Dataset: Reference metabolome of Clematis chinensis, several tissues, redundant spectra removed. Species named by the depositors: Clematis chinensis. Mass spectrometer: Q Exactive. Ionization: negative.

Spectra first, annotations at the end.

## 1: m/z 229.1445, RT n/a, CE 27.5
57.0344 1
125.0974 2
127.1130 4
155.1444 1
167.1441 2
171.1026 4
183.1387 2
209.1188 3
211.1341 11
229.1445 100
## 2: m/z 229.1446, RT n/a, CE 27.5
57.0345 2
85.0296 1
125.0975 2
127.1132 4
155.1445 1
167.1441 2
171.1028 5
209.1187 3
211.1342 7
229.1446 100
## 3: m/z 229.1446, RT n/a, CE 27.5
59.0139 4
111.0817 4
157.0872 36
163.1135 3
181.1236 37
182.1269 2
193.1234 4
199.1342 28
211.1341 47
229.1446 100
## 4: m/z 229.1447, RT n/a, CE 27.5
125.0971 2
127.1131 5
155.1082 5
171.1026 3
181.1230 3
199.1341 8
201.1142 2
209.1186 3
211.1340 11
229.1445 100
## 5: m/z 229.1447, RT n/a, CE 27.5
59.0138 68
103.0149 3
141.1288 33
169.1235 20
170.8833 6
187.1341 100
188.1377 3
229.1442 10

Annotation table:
1 (229.1445): Assigned ions: 211.1341 C12H19O3-, 183.1387 C11H19O2-, 171.1026 C9H15O3-, 167.1441 C11H19O-, 127.1130 C8H15O-, 125.0974 C8H13O-. Composition C12H21O4-; not identified further. (p = 1.00)
2 (229.1446): Composition C12H21O4-; not identified further.
3 (229.1446): Composition C12H21O4-; not identified further.
4 (229.1447): Composition C12H21O4-; not identified further. (p = 1.00)
5 (229.1447): Peaks explained: 187.1341 C10H19O3-, 59.0138 C2H3O2-. Composition C12H21O4-; not identified further. (p = 1.00)
